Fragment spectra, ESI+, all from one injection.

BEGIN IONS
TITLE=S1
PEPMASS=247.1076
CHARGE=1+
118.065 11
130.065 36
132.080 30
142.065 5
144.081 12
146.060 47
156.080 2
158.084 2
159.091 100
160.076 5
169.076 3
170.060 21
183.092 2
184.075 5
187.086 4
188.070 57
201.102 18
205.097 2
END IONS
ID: Level 2: N-Acetyltryptophan | C13H14N2O3 | [M+H]+ | C(=O)(O)C(Cc1c[nH]c2ccccc12)NC(C)=O. tR 4.5 min.
Fragment ions: m/z 118.065 C8H8N+ from *c1c[nH]c2ccccc12 | m/z 130.065 C9H8N+ indolylmethyl (quinolinium) | m/z 132.080 C9H10N+ from *Cc1c[nH]c2ccccc12 | m/z 142.065 C10H8N+ loss of C3H7NO3 | m/z 144.081 C10H10N+ loss of C3H5NO3 | m/z 146.060 C9H8NO+ loss of C4H7NO2 | m/z 156.080 C11H10N+ loss of C2H5NO3 | m/z 159.091 C10H11N2+ tryptophan immonium | m/z 160.076 C10H10NO+ loss of C3H5NO2 | m/z 169.076 C11H9N2+ loss of C2H6O3 | m/z 170.060 C11H8NO+ loss of C2H7NO2 | m/z 183.092 C12H11N2+ loss of CH2O2 + H2O | m/z 184.075 C12H10NO+ loss of CH5NO2 | m/z 187.086 C11H11N2O+ loss of C2H4O2 | m/z 188.070 C11H10NO2+ from *C(Cc1c[nH]c2ccccc12)C(=O)O | m/z 201.102 C12H13N2O+ loss of CH2O2

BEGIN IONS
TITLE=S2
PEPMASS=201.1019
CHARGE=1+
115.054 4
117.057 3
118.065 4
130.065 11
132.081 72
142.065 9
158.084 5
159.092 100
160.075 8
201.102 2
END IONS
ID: Composition C12H13N2O+; not identified further. tR 4.5 min.
Fragment ions: m/z 130.065 C9H8N+ loss of C3H5NO | m/z 132.081 C9H10N+ loss of C3H3NO | m/z 142.065 C10H8N+ loss of C2H5NO | m/z 159.092 C10H11N2+ loss of C2H2O | m/z 160.075 C10H10NO+ loss of C2H3N | m/z 201.102 C12H13N2O+ precursor

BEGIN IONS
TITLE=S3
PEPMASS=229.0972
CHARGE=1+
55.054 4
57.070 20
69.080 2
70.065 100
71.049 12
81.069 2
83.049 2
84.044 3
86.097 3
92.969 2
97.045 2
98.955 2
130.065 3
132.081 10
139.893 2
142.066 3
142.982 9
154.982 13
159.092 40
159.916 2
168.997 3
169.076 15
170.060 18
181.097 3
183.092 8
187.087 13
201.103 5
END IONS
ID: Composition C13H13N2O2+; not identified further. tR 4.6 min.
Fragment ions: m/z 70.065 C4H8N+ loss of C9H5NO2 | m/z 71.049 C4H7O+ loss of C9H6N2O | m/z 132.081 C9H10N+ loss of C4H3NO2 | m/z 159.092 C10H11N2+ loss of C3H2O2 | m/z 169.076 C11H9N2+ loss of C2H4O2 | m/z 170.060 C11H8NO+ loss of C2H5NO | m/z 183.092 C12H11N2+ loss of CH2O2 | m/z 187.087 C11H11N2O+ loss of C2H2O | m/z 201.103 C12H13N2O+ loss of CO

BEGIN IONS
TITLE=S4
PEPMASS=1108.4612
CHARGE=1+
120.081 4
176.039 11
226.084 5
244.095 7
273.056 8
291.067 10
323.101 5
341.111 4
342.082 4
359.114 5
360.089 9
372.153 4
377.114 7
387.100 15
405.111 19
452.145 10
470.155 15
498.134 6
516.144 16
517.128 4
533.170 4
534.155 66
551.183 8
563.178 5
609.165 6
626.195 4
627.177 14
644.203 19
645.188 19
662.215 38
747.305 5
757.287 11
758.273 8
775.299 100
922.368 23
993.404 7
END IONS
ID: Not annotated. tR 4.6 min.

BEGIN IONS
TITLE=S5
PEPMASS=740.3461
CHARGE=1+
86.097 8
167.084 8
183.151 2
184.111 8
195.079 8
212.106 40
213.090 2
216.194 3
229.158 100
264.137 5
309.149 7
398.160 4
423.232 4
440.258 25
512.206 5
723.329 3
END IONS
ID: No confident match or formula. tR 4.6 min.

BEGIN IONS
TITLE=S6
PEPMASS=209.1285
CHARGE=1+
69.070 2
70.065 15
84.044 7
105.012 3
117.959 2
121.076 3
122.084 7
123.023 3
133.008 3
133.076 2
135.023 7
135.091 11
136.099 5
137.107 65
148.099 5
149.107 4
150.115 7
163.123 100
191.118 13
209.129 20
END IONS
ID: Composition C11H17N2O2+; not identified further. tR 4.6 min.
Fragment ions: m/z 70.065 C4H8N+ loss of C7H9NO2 | m/z 84.044 C4H6NO+ loss of C7H11NO | m/z 135.091 C8H11N2+ loss of C3H6O2 | m/z 137.107 C8H13N2+ loss of C3H4O2 | m/z 163.123 C10H15N2+ loss of CH2O2 | m/z 191.118 C11H15N2O+ loss of H2O | m/z 209.129 C11H17N2O2+ precursor

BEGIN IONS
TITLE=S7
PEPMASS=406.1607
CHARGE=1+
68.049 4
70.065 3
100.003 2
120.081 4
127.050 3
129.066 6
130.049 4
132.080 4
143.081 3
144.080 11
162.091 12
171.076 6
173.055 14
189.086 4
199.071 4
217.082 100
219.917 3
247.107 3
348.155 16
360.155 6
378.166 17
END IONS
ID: Composition C19H24N3O7+; not identified further. tR 4.7 min.
Fragment ions: m/z 68.049 C4H6N+ | m/z 129.066 C5H9N2O2+ | m/z 144.080 C10H10N+ | m/z 162.091 C10H12NO+ | m/z 171.076 C7H11N2O3+ | m/z 173.055 C6H9N2O4+ | m/z 199.071 C8H11N2O4+ | m/z 217.082 C8H13N2O5+ loss of C11H11NO2 | m/z 348.155 C17H22N3O5+ loss of C2H2O2 | m/z 360.155 C18H22N3O5+ loss of CH2O2 | m/z 378.166 C18H24N3O6+ loss of CO

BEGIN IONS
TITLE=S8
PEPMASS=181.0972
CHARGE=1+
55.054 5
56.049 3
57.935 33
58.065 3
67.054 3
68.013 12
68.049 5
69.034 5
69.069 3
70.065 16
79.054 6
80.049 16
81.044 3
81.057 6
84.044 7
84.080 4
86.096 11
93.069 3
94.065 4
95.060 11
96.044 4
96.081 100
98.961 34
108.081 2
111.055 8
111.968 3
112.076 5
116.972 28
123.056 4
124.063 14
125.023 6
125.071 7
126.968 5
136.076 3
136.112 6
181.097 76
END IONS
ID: Composition C9H13N2O2+; not identified further. tR 4.7 min.
Fragment ions: m/z 55.054 C4H7+ loss of C5H6N2O2 | m/z 68.013 C3H2NO+ loss of C6H11NO | m/z 68.049 C4H6N+ loss of C5H7NO2 | m/z 69.034 C4H5O+ loss of C5H8N2O | m/z 70.065 C4H8N+ loss of C5H5NO2 | m/z 79.054 C6H7+ loss of C3H6N2O2 | m/z 80.049 C5H6N+ loss of C4H7NO2 | m/z 84.044 C4H6NO+ loss of C5H7NO | m/z 84.080 C5H10N+ loss of C4H3NO2 | m/z 95.060 C5H7N2+ loss of C4H6O2 | m/z 96.044 C5H6NO+ loss of C4H7NO | m/z 96.081 C6H10N+ loss of C3H3NO2 | m/z 111.055 C5H7N2O+ loss of C4H6O | m/z 112.076 C6H10NO+ loss of C3H3NO | m/z 123.056 C6H7N2O+ loss of C3H6O | m/z 124.063 C6H8N2O+• | m/z 125.071 C6H9N2O+ loss of C3H4O | m/z 181.097 C9H13N2O2+ precursor

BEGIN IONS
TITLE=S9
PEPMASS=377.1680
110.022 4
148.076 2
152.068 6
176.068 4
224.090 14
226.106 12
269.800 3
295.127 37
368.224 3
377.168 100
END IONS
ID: No annotation. tR 4.8 min.

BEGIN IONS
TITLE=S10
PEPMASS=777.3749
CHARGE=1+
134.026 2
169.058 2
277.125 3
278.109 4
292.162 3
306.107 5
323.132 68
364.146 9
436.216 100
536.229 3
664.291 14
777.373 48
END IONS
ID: Unknown. tR 4.8 min.

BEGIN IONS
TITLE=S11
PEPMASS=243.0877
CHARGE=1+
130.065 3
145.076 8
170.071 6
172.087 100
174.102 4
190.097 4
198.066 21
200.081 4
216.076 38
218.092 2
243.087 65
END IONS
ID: [M+H]+, C12H10N4O2, Oc1nc(O)nc2nc3cc(C)c(C)cc3nc12, lumichrome [level 2]. tR 4.9 min.
Fragment ions: m/z 130.065 C9H8N+ loss of C3H3N3O2 | m/z 145.076 C9H9N2+ loss of C3H2N2O2 | m/z 170.071 C10H8N3+ loss of C2H3NO2 | m/z 172.087 C10H10N3+ loss of C2HNO2 | m/z 198.066 C11H8N3O+ loss of CH3NO | m/z 200.081 C11H10N3O+ loss of HNCO | m/z 216.076 C11H10N3O2+ loss of HCN | m/z 243.087 C12H11N4O2+ precursor

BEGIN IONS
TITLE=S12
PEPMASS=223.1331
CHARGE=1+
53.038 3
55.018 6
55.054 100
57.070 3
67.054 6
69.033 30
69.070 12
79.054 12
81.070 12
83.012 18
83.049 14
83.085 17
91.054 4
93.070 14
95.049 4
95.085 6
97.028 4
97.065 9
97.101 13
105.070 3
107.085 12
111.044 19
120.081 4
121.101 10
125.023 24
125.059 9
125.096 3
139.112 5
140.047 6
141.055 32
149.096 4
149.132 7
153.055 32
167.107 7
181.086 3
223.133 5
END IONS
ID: Composition C13H19O3+; not identified further. tR 5.1 min.
Fragment ions: m/z 55.018 C3H3O+ loss of C10H16O2 | m/z 55.054 C4H7+ loss of C9H12O3 | m/z 67.054 C5H7+ loss of C8H12O3 | m/z 69.033 C4H5O+ loss of C9H14O2 | m/z 69.070 C5H9+ loss of C8H10O3 | m/z 79.054 C6H7+ loss of C7H12O3 | m/z 81.070 C6H9+ loss of C7H10O3 | m/z 83.012 C4H3O2+ loss of C9H16O | m/z 83.049 C5H7O+ loss of C8H12O2 | m/z 83.085 C6H11+ loss of C7H8O3 | m/z 93.070 C7H9+ loss of C6H10O3 | m/z 95.085 C7H11+ loss of C6H8O3 | m/z 97.065 C6H9O+ loss of C7H10O2 | m/z 97.101 C7H13+ loss of C6H6O3 | m/z 107.085 C8H11+ loss of C5H8O3 | m/z 111.044 C6H7O2+ loss of C7H12O | m/z 121.101 C9H13+ loss of C4H6O3 | m/z 125.023 C6H5O3+ loss of C7H14 | m/z 125.059 C7H9O2+ loss of C6H10O | m/z 139.112 C9H15O+ loss of C4H4O2 | m/z 141.055 C7H9O3+ loss of C6H10 | m/z 149.096 C10H13O+ loss of C3H6O2 | m/z 149.132 C11H17+ loss of C2H2O3 | m/z 153.055 C8H9O3+ loss of C5H10 | m/z 167.107 C10H15O2+ loss of C3H4O | m/z 223.133 C13H19O3+ precursor

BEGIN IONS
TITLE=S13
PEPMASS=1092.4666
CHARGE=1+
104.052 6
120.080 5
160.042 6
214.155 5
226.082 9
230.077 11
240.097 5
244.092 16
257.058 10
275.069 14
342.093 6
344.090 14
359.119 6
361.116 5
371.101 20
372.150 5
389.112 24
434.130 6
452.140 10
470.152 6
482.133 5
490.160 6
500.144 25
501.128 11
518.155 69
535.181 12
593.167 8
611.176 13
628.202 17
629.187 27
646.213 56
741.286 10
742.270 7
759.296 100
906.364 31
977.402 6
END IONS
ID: Not annotated. tR 5.1 min.

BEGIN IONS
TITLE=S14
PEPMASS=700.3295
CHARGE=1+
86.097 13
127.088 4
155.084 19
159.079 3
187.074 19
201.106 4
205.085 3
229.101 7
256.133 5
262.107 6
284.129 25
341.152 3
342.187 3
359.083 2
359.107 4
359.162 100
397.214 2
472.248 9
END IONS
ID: No annotation. tR 5.4 min.

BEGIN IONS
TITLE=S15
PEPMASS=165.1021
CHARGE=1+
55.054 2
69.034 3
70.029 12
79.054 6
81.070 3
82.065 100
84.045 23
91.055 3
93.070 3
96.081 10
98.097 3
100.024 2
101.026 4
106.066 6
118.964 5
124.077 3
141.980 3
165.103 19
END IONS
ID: Composition C9H13N2O+; not identified further. tR 5.7 min.
Fragment ions: m/z 70.029 C3H4NO+ loss of C6H9N | m/z 79.054 C6H7+ loss of C3H6N2O | m/z 82.065 C5H8N+ loss of C4H5NO | m/z 84.045 C4H6NO+ loss of C5H7N | m/z 96.081 C6H10N+ loss of C3H3NO | m/z 106.066 C7H8N+ loss of C2H5NO | m/z 165.103 C9H13N2O+ precursor

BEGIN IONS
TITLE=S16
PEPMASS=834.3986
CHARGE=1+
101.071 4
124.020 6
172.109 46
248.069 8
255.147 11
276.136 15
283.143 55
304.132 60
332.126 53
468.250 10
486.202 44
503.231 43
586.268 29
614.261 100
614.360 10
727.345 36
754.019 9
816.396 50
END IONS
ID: Unassigned. tR 6.1 min.

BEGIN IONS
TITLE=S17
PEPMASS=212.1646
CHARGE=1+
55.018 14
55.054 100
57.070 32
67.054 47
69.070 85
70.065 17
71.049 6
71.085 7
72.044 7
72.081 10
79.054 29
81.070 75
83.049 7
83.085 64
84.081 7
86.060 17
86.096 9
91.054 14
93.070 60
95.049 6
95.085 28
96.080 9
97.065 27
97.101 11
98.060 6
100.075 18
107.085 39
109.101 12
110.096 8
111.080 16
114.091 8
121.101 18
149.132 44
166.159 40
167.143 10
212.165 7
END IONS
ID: Composition C12H22NO2+; not identified further. tR 6.2 min.
Fragment ions: m/z 55.018 C3H3O+ loss of C9H19NO | m/z 55.054 C4H7+ loss of C8H15NO2 | m/z 57.070 C4H9+ loss of C8H13NO2 | m/z 67.054 C5H7+ loss of C7H15NO2 | m/z 69.070 C5H9+ loss of C7H13NO2 | m/z 70.065 C4H8N+ loss of C8H14O2 | m/z 71.049 C4H7O+ loss of C8H15NO | m/z 71.085 C5H11+ loss of C7H11NO2 | m/z 72.044 C3H6NO+ loss of C9H16O | m/z 72.081 C4H10N+ loss of C8H12O2 | m/z 79.054 C6H7+ loss of C6H15NO2 | m/z 81.070 C6H9+ loss of C6H13NO2 | m/z 83.049 C5H7O+ loss of C7H15NO | m/z 83.085 C6H11+ loss of C6H11NO2 | m/z 84.081 C5H10N+ loss of C7H12O2 | m/z 86.060 C4H8NO+ loss of C8H14O | m/z 86.096 C5H12N+ loss of C7H10O2 | m/z 91.054 C7H7+ loss of C5H15NO2 | m/z 93.070 C7H9+ loss of C5H13NO2 | m/z 95.049 C6H7O+ loss of C6H15NO | m/z 95.085 C7H11+ loss of C5H11NO2 | m/z 96.080 C6H10N+ loss of C6H12O2 | m/z 97.065 C6H9O+ loss of C6H13NO | m/z 97.101 C7H13+ loss of C5H9NO2 | m/z 98.060 C5H8NO+ loss of C7H14O | m/z 100.075 C5H10NO+ loss of C7H12O | m/z 107.085 C8H11+ loss of C4H11NO2 | m/z 109.101 C8H13+ loss of C4H9NO2 | m/z 110.096 C7H12N+ loss of C5H10O2 | m/z 111.080 C7H11O+ loss of C5H11NO | m/z 114.091 C6H12NO+ loss of C6H10O | m/z 121.101 C9H13+ loss of C3H9NO2 | m/z 149.132 C11H17+ loss of CH5NO2 | m/z 166.159 C11H20N+ loss of CH2O2 | m/z 167.143 C11H19O+ loss of CH3NO | m/z 212.165 C12H22NO2+ precursor
Candidates, with the chance of each: 12-amino-12-oxododecanoic acid, NC(=O)CCCCCCCCCCC(=O)O as [M+H-H2O]+ (in silico) 6% | azacyclotridecane-2,13-dione, O=C1CCCCCCCCCCC(=O)N1 as [M+H]+ 6% | something else 88%

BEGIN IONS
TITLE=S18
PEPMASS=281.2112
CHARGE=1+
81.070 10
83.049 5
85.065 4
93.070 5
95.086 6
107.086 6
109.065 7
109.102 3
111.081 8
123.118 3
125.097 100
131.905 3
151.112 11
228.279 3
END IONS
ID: Composition C17H29O3+; not identified further. tR 6.8 min.
Fragment ions: m/z 81.070 C6H9+ | m/z 83.049 C5H7O+ loss of C12H22O2 | m/z 93.070 C7H9+ loss of C10H20O3 | m/z 95.086 C7H11+ loss of C10H18O3 | m/z 107.086 C8H11+ loss of C9H18O3 | m/z 109.065 C7H9O+ loss of C10H20O2 | m/z 111.081 C7H11O+ loss of C10H18O2 | m/z 125.097 C8H13O+ loss of C9H16O2 | m/z 151.112 C10H15O+ loss of C7H14O2

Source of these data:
Sample origin: Amycolatopsis japonicum
Acquired on: Orbitrap ID-X
Preparation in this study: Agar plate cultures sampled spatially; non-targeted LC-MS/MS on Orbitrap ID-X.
Sample metadata: setting: agar plate
Project: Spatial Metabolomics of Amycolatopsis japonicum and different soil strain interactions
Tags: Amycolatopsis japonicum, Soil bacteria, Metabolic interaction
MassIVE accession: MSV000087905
